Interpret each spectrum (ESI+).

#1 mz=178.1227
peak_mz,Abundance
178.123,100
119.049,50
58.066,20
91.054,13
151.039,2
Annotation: Ion formula C11H16NO+; adduct and structure open. Estimated probability 1.00. Retention time: 109 s.
Fragment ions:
  58.066: C3H8N+
  91.054: C7H7+ loss of C4H9NO
  119.049: C8H7O+ loss of C3H9N
  178.123: C11H16NO+ precursor
Structure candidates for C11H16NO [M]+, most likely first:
  (2-formylphenyl)methyl-trimethylazanium, C[N+](C)(C)Cc1ccccc1C=O, p=0.16
  trimethyl(phenacyl)azanium, C[N+](C)(C)CC(=O)c1ccccc1, p=0.09
  (3-formylphenyl)methyl-trimethylazanium, C[N+](C)(C)Cc1cccc(C=O)c1, p=0.06
  none of these, p=0.69

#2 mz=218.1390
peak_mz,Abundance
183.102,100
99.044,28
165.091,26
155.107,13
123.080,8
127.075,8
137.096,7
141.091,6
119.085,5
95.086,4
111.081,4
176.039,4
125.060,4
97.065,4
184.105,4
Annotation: Likely formula C10H16O4 ([M+NH4]+, ion C10H20NO4+). Estimated probability 0.98. Retention time: 101 s.
Fragment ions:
  95.086: C7H11+
  97.065: C6H9O+
  99.044: C5H7O2+
  111.081: C7H11O+
  119.085: C9H11+ loss of CH9NO4
  125.060: C7H9O2+ loss of C3H11NO2
  127.075: C7H11O2+ loss of C3H9NO2
  137.096: C9H13O+ loss of CH7NO3
  141.091: C8H13O2+ loss of C2H7NO2
  155.107: C9H15O2+ loss of CH5NO2
  165.091: C10H13O2+ loss of 2 H2O + NH3
  183.102: C10H15O3+ loss of H2O + NH3
Structure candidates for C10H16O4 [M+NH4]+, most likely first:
  6,9-dioxo-decanoic acid, CC(=O)CCC(=O)CCCCC(=O)O, p=0.17
  none of these, p=0.83

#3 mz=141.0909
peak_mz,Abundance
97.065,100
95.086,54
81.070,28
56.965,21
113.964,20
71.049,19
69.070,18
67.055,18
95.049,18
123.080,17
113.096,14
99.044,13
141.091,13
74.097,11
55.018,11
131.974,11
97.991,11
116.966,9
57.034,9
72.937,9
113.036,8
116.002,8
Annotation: Ion formula C8H13O2+; adduct and structure open. Estimated probability 1.00. Retention time: 107 s.
Fragment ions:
  55.018: C3H3O+ loss of C5H10O
  57.034: C3H5O+ loss of C5H8O
  67.055: C5H7+ loss of C3H6O2
  69.070: C5H9+ loss of C3H4O2
  71.049: C4H7O+ loss of C4H6O
  81.070: C6H9+ loss of C2H4O2
  95.049: C6H7O+ loss of C2H6O
  95.086: C7H11+ loss of CH2O2
  97.065: C6H9O+ loss of C2H4O
  99.044: C5H7O2+ loss of C3H6
  113.096: C7H13O+ loss of CO
  141.091: C8H13O2+ precursor
Structure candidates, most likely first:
  3-(oxan-2-yl)propanoic acid, O=C(O)CCC1CCCCO1 as [M+H-H2O]+, p=0.21
  Dimedone, CC1(C)CC(=O)CC(=O)C1 as [M+H]+, p=0.10
  5-(1-hydroxy-2-methylpropyl)oxolan-2-one, CC(C)C(O)C1CCC(=O)O1 as [M+H-H2O]+, p=0.06
  none of these, p=0.63

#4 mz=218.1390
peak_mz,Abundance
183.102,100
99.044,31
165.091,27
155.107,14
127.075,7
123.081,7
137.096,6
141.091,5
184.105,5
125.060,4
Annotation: Likely formula C10H16O4 ([M+NH4]+, ion C10H20NO4+). Estimated probability 0.99. Retention time: 90 s.
Fragment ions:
  99.044: C5H7O2+
  125.060: C7H9O2+ loss of C3H11NO2
  127.075: C7H11O2+ loss of C3H9NO2
  137.096: C9H13O+ loss of CH7NO3
  141.091: C8H13O2+ loss of C2H7NO2
  155.107: C9H15O2+ loss of CH5NO2
  165.091: C10H13O2+ loss of 2 H2O + NH3
  183.102: C10H15O3+ loss of H2O + NH3
Structure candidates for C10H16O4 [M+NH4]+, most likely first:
  6,9-dioxo-decanoic acid, CC(=O)CCC(=O)CCCCC(=O)O, p=0.18
  none of these, p=0.82

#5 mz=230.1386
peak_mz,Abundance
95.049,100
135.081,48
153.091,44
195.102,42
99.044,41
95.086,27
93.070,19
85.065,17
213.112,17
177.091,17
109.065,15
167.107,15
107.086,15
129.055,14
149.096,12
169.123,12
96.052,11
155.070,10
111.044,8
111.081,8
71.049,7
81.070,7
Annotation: Ion formula C11H20NO4+; adduct and structure open. Estimated probability 1.00. Retention time: 99 s.
Fragment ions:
  71.049: C4H7O+
  81.070: C6H9+
  85.065: C5H9O+
  93.070: C7H9+
  95.049: C6H7O+
  95.086: C7H11+
  99.044: C5H7O2+
  107.086: C8H11+
  109.065: C7H9O+
  111.044: C6H7O2+
  111.081: C7H11O+
  129.055: C6H9O3+
  135.081: C9H11O+ loss of C2H9NO3
  149.096: C10H13O+ loss of CH7NO3
  153.091: C9H13O2+ loss of C2H7NO2
  155.070: C8H11O3+ loss of C3H9NO
  167.107: C10H15O2+ loss of CH5NO2
  169.123: C10H17O2+ loss of CH3NO2
  177.091: C11H13O2+ loss of 2 H2O + NH3
  195.102: C11H15O3+ loss of H2O + NH3
  213.112: C11H17O4+ loss of NH3

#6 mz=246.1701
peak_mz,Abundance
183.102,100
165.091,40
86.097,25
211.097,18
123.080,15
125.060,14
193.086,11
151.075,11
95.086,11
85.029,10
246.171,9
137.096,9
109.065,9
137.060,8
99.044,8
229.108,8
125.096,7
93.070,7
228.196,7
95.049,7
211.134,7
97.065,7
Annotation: Tentative composition C12H24NO4+. Estimated probability 0.88. Retention time: 94 s.
Fragment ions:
  85.029: C4H5O2+
  93.070: C7H9+
  95.049: C6H7O+
  95.086: C7H11+
  97.065: C6H9O+
  99.044: C5H7O2+
  109.065: C7H9O+
  125.060: C7H9O2+
  137.096: C9H13O+
  151.075: C9H11O2+ loss of C3H13NO2
  165.091: C10H13O2+ loss of C2H11NO2
  183.102: C10H15O3+ loss of C2H9NO
  211.134: C12H19O3+ loss of H2O + NH3
  246.171: C12H24NO4+ precursor

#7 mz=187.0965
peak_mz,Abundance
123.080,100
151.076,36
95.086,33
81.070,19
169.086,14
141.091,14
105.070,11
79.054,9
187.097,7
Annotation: Ion formula C9H15O4+; adduct and structure open. Estimated probability 1.00. Retention time: 110 s.
Fragment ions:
  79.054: C6H7+
  81.070: C6H9+
  95.086: C7H11+ loss of C2H4O4
  105.070: C8H9+ loss of CH6O4
  141.091: C8H13O2+ loss of CH2O2
  151.076: C9H11O2+ loss of 2 H2O
  169.086: C9H13O3+ loss of H2O
  187.097: C9H15O4+ precursor

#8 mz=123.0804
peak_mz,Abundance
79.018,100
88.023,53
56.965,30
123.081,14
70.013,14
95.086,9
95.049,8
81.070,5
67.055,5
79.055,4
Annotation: Likely formula C8H10O ([M+H]+, ion C8H11O+). Estimated probability 0.98. Retention time: 111 s.
Fragment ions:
  67.055: C5H7+ loss of C3H4O
  79.018: C5H3O+ loss of C3H8
  79.055: C6H7+ loss of C2H4O
  81.070: C6H9+ loss of C2H2O
  95.049: C6H7O+ loss of C2H4
  95.086: C7H11+ loss of CO

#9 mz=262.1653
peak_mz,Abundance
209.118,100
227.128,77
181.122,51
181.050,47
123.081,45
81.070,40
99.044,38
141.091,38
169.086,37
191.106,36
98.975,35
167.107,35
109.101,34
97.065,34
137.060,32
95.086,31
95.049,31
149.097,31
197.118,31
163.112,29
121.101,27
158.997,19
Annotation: Likely formula C12H20O5 ([M+NH4]+, ion C12H24NO5+). Estimated probability 0.97. Retention time: 102 s.
Fragment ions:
  81.070: C6H9+
  95.049: C6H7O+
  95.086: C7H11+
  97.065: C6H9O+
  99.044: C5H7O2+
  109.101: C8H13+
  137.060: C8H9O2+
  141.091: C8H13O2+
  149.097: C10H13O+
  163.112: C11H15O+ loss of CH9NO4
  167.107: C10H15O2+ loss of C2H9NO3
  169.086: C9H13O3+ loss of C3H11NO2
  181.122: C11H17O2+ loss of CH7NO3
  191.106: C12H15O2+ loss of H9NO3
  197.118: C11H17O3+ loss of CH7NO2
  209.118: C12H17O3+ loss of 2 H2O + NH3
  227.128: C12H19O4+ loss of H2O + NH3

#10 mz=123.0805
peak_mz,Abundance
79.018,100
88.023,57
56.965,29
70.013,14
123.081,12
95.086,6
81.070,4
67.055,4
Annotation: Likely formula C8H10O ([M+H]+, ion C8H11O+). Estimated probability 0.99. Retention time: 94 s.
Fragment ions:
  67.055: C5H7+ loss of C3H4O
  79.018: C5H3O+ loss of C3H8
  81.070: C6H9+ loss of C2H2O
  95.086: C7H11+ loss of CO

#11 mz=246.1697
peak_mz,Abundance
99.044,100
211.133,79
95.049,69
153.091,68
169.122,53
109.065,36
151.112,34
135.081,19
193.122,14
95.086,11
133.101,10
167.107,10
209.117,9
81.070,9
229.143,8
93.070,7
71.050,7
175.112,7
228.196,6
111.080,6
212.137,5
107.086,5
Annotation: Ion formula C12H24NO4+; adduct and structure open. Estimated probability 1.00. Retention time: 115 s.
Fragment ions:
  71.050: C4H7O+
  81.070: C6H9+
  93.070: C7H9+
  95.049: C6H7O+
  95.086: C7H11+
  99.044: C5H7O2+
  107.086: C8H11+
  109.065: C7H9O+
  111.080: C7H11O+
  135.081: C9H11O+
  151.112: C10H15O+ loss of C2H9NO3
  153.091: C9H13O2+ loss of C3H11NO2
  167.107: C10H15O2+ loss of C2H9NO2
  169.122: C10H17O2+ loss of C2H7NO2
  175.112: C12H15O+ loss of H9NO3
  193.122: C12H17O2+ loss of 2 H2O + NH3
  211.133: C12H19O3+ loss of H2O + NH3
  229.143: C12H21O4+ loss of NH3

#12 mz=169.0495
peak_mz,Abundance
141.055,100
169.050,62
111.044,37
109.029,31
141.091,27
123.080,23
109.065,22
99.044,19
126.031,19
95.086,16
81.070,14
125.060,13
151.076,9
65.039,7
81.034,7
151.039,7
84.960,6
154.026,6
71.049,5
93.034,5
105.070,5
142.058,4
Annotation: Ion formula C8H9O4+; adduct and structure open. Estimated probability 1.00. Retention time: 107 s.
Fragment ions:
  65.039: C5H5+
  71.049: C4H7O+ loss of C4H2O3
  81.034: C5H5O+ loss of C3H4O3
  81.070: C6H9+ loss of C2O4
  93.034: C6H5O+ loss of C2H4O3
  99.044: C5H7O2+ loss of C3H2O2
  109.029: C6H5O2+ loss of C2H4O2
  111.044: C6H7O2+ loss of C2H2O2
  125.060: C7H9O2+ loss of CO2
  126.031: C6H6O3+•
  141.055: C7H9O3+ loss of CO
  151.039: C8H7O3+ loss of H2O
  169.050: C8H9O4+ precursor

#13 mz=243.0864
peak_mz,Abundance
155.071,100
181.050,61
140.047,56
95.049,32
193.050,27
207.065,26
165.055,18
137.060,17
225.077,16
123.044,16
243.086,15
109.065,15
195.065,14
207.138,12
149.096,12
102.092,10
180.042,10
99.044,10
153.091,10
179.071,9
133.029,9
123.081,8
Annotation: Likely formula C11H14O6 ([M+H]+, ion C11H15O6+). Class: Organooxygen compounds. Estimated probability 0.97. Retention time: 84 s.
Fragment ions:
  95.049: C6H7O+
  99.044: C5H7O2+
  109.065: C7H9O+
  123.044: C7H7O2+
  133.029: C8H5O2+
  137.060: C8H9O2+
  140.047: C7H8O3+•
  153.091: C9H13O2+ loss of C2H2O4
  155.071: C8H11O3+ loss of C3H4O3
  165.055: C9H9O3+ loss of C2H6O3
  179.071: C10H11O3+ loss of CH2O2 + H2O
  181.050: C9H9O4+ loss of C2H6O2
  193.050: C10H9O4+ loss of CH6O2
  195.065: C10H11O4+ loss of CH4O2
  207.065: C11H11O4+ loss of 2 H2O
  225.077: C11H13O5+ loss of H2O
  243.086: C11H15O6+ precursor
Structure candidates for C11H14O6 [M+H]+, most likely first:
  2,3-dihydroxy-1-(4-hydroxy-3,5-dimethoxyphenyl)propan-1-one, COc1cc(C(=O)C(O)CO)cc(OC)c1O, p=0.48
  methyl 2-hydroxy-2-(4-hydroxy-3,5-dimethoxyphenyl)acetate, COC(=O)C(O)c1cc(OC)c(O)c(OC)c1, p=0.04
  none of these, p=0.48

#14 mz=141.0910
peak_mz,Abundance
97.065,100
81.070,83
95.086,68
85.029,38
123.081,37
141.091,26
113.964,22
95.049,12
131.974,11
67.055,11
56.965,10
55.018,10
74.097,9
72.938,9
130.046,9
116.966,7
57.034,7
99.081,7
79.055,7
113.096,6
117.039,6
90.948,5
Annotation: Ion formula C8H13O2+; adduct and structure open. Estimated probability 1.00. Retention time: 86 s.
Fragment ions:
  55.018: C3H3O+ loss of C5H10O
  57.034: C3H5O+ loss of C5H8O
  67.055: C5H7+ loss of C3H6O2
  79.055: C6H7+ loss of C2H6O2
  81.070: C6H9+ loss of C2H4O2
  85.029: C4H5O2+ loss of C4H8
  95.049: C6H7O+ loss of C2H6O
  95.086: C7H11+ loss of CH2O2
  97.065: C6H9O+ loss of C2H4O
  99.081: C6H11O+ loss of C2H2O
  113.096: C7H13O+ loss of CO
  141.091: C8H13O2+ precursor

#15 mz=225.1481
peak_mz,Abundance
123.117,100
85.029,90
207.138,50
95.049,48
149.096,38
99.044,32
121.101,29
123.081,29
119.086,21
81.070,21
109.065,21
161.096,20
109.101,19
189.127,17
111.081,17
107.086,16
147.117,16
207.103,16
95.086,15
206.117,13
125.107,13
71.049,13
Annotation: Ion formula C13H21O3+; adduct and structure open. Estimated probability 1.00. Retention time: 111 s.
Fragment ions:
  71.049: C4H7O+
  81.070: C6H9+
  85.029: C4H5O2+
  95.049: C6H7O+
  95.086: C7H11+
  99.044: C5H7O2+
  107.086: C8H11+
  109.065: C7H9O+
  109.101: C8H13+
  111.081: C7H11O+
  119.086: C9H11+
  123.117: C9H15+
  147.117: C11H15+ loss of C2H6O3
  149.096: C10H13O+ loss of C3H8O2
  161.096: C11H13O+ loss of C2H8O2
  189.127: C13H17O+ loss of 2 H2O
  207.138: C13H19O2+ loss of H2O

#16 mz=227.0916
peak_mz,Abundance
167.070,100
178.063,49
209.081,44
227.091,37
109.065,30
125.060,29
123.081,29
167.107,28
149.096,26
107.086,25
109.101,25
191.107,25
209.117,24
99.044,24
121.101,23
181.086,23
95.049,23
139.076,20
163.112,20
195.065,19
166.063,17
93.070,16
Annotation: Ion formula C11H15O5+; adduct and structure open. Estimated probability 1.00. Retention time: 110 s.
Fragment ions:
  93.070: C7H9+
  95.049: C6H7O+
  99.044: C5H7O2+
  107.086: C8H11+
  109.065: C7H9O+
  109.101: C8H13+
  125.060: C7H9O2+
  139.076: C8H11O2+ loss of C3H4O3
  149.096: C10H13O+ loss of CH2O4
  166.063: C9H10O3+•
  167.070: C9H11O3+ loss of C2H4O2
  178.063: C10H10O3+•
  181.086: C10H13O3+ loss of CH2O2
  195.065: C10H11O4+ loss of CH4O
  209.081: C11H13O4+ loss of H2O
  227.091: C11H15O5+ precursor

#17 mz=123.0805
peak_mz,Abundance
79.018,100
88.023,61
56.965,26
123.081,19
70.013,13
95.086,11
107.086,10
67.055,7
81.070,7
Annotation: Likely formula C8H10O ([M+H]+, ion C8H11O+). Estimated probability 0.98. Retention time: 81 s.
Fragment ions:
  67.055: C5H7+ loss of C3H4O
  79.018: C5H3O+ loss of C3H8
  81.070: C6H9+ loss of C2H2O
  95.086: C7H11+ loss of CO

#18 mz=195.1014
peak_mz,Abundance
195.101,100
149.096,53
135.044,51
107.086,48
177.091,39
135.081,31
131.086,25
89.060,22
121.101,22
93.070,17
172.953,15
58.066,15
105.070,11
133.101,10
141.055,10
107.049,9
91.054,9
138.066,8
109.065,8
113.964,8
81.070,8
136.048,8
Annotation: Ion formula C11H15O3+; adduct and structure open. Estimated probability 1.00. Retention time: 85 s.
Fragment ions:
  81.070: C6H9+
  91.054: C7H7+
  93.070: C7H9+
  105.070: C8H9+ loss of C3H6O3
  107.049: C7H7O+ loss of C4H8O2
  107.086: C8H11+ loss of C3H4O3
  109.065: C7H9O+ loss of C4H6O2
  131.086: C10H11+ loss of CH2O2 + H2O
  135.044: C8H7O2+ loss of C3H8O
  135.081: C9H11O+ loss of C2H4O2
  141.055: C7H9O3+ loss of C4H6
  149.096: C10H13O+ loss of CH2O2
  177.091: C11H13O2+ loss of H2O
  195.101: C11H15O3+ precursor

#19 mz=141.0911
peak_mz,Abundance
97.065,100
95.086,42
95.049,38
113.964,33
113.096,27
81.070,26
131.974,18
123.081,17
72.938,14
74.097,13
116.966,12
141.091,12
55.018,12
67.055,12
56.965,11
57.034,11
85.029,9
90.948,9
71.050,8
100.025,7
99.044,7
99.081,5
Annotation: Ion formula C8H13O2+; adduct and structure open. May be an in-source fragment. Estimated probability 0.99. Retention time: 97 s.
Fragment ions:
  55.018: C3H3O+ loss of C5H10O
  57.034: C3H5O+ loss of C5H8O
  67.055: C5H7+ loss of C3H6O2
  71.050: C4H7O+ loss of C4H6O
  81.070: C6H9+ loss of C2H4O2
  85.029: C4H5O2+ loss of C4H8
  95.049: C6H7O+ loss of C2H6O
  95.086: C7H11+ loss of CH2O2
  97.065: C6H9O+ loss of C2H4O
  99.044: C5H7O2+ loss of C3H6
  99.081: C6H11O+ loss of C2H2O
  113.096: C7H13O+ loss of CO
  141.091: C8H13O2+ precursor

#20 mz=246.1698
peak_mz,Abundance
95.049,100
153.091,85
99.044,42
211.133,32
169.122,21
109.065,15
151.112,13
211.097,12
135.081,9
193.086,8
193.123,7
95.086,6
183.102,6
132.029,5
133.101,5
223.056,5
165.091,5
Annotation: Likely formula C12H20O4 ([M+NH4]+, ion C12H24NO4+). Estimated probability 0.97. Retention time: 104 s.
Fragment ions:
  95.049: C6H7O+
  95.086: C7H11+
  99.044: C5H7O2+
  109.065: C7H9O+
  135.081: C9H11O+
  151.112: C10H15O+ loss of C2H9NO3
  153.091: C9H13O2+ loss of C3H11NO2
  165.091: C10H13O2+ loss of C2H11NO2
  169.122: C10H17O2+ loss of C2H7NO2
  183.102: C10H15O3+ loss of C2H9NO
  193.123: C12H17O2+ loss of 2 H2O + NH3
  211.133: C12H19O3+ loss of H2O + NH3
Structure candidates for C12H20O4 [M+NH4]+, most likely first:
  CC(=O)CCC(=O)CCCCCCC(=O)O (in silico), p=0.11
  none of these, p=0.89

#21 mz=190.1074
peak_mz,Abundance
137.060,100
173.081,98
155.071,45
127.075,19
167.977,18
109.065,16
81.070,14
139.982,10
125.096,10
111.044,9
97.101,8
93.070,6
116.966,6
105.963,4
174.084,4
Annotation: Ion formula C8H16NO4+; adduct and structure open. Estimated probability 1.00. Retention time: 84 s.
Fragment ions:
  81.070: C6H9+
  93.070: C7H9+ loss of CH7NO4
  97.101: C7H13+ loss of CH3NO4
  109.065: C7H9O+ loss of CH7NO3
  111.044: C6H7O2+ loss of C2H9NO2
  127.075: C7H11O2+ loss of CH5NO2
  137.060: C8H9O2+ loss of 2 H2O + NH3
  155.071: C8H11O3+ loss of H2O + NH3
  173.081: C8H13O4+ loss of NH3

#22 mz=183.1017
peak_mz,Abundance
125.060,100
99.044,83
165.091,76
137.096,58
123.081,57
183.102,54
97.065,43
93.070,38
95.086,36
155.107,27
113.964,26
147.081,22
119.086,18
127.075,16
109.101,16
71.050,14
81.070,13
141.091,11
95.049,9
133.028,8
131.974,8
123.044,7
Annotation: Ion formula C10H15O3+; adduct and structure open. Estimated probability 1.00. Retention time: 95 s.
Fragment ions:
  71.050: C4H7O+
  81.070: C6H9+
  93.070: C7H9+ loss of C3H6O3
  95.049: C6H7O+ loss of C4H8O2
  95.086: C7H11+ loss of C3H4O3
  97.065: C6H9O+ loss of C4H6O2
  99.044: C5H7O2+ loss of C5H8O
  109.101: C8H13+ loss of C2H2O3
  119.086: C9H11+ loss of CH2O2 + H2O
  123.044: C7H7O2+ loss of C3H8O
  125.060: C7H9O2+ loss of C3H6O
  127.075: C7H11O2+ loss of C3H4O
  137.096: C9H13O+ loss of CH2O2
  141.091: C8H13O2+ loss of C2H2O
  147.081: C10H11O+ loss of 2 H2O
  155.107: C9H15O2+ loss of CO
  165.091: C10H13O2+ loss of H2O
  183.102: C10H15O3+ precursor

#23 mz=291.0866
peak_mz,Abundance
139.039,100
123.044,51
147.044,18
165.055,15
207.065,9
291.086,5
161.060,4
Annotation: Level 2: epicatechin | C15H14O6 | [M+H]+ | Oc1cc(O)c2c(c1)OC(c1ccc(O)c(O)c1)C(O)C2 The isomer 3`,4,4`,5,7-Pentahydroxyflavan (Oc1cc(O)c2c(c1)OC(c1ccc(O)c(O)c1)CC2O) fits about as well. Compound class: Phenylpropanoids and polyketides > Flavonoids. Retention time: 93 s.
Fragment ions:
  123.044: C7H7O2+
  139.039: C7H7O3+
  147.044: C9H7O2+
  161.060: C10H9O2+
  165.055: C9H9O3+
  207.065: C11H11O4+ loss of C4H4O2
  291.086: C15H15O6+ precursor

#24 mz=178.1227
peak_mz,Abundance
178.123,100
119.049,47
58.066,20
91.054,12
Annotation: Ion formula C11H16NO+; adduct and structure open. Class: Benzene and substituted derivatives. Estimated probability 1.00. Retention time: 88 s.
Fragment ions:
  58.066: C3H8N+
  91.054: C7H7+ loss of C4H9NO
  119.049: C8H7O+ loss of C3H9N
  178.123: C11H16NO+ precursor
Structure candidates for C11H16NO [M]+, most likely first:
  (3-formylphenyl)methyl-trimethylazanium, C[N+](C)(C)Cc1cccc(C=O)c1, p=0.31
  (2-formylphenyl)methyl-trimethylazanium, C[N+](C)(C)Cc1ccccc1C=O, p=0.27
  trimethyl(phenacyl)azanium, C[N+](C)(C)CC(=O)c1ccccc1, p=0.16
  (4-formylphenyl)methyl-trimethylazanium, C[N+](C)(C)Cc1ccc(C=O)cc1, p=0.04
  none of these, p=0.22

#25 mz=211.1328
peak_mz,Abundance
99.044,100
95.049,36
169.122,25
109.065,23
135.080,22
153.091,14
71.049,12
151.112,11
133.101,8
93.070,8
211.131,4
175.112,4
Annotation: Ion formula C12H19O3+; adduct and structure open. Estimated probability 1.00. Retention time: 111 s.
Fragment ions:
  71.049: C4H7O+
  93.070: C7H9+
  95.049: C6H7O+
  99.044: C5H7O2+
  109.065: C7H9O+
  135.080: C9H11O+ loss of C3H8O2
  151.112: C10H15O+ loss of C2H4O2
  153.091: C9H13O2+ loss of C3H6O
  169.122: C10H17O2+ loss of C2H2O
  175.112: C12H15O+ loss of 2 H2O
  211.131: C12H19O3+ precursor

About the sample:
Species: Homo sapiens
Instrument: Q Exactive
Preparation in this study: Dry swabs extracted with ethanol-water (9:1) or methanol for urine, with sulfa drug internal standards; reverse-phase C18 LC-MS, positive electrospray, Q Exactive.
Run details: material: anal region; method: C18 positive ESI, Q Exactive; clinical group: healthy; extract: ethanol-water (9:1)
Dataset: Amerindians UrbanizationGradient
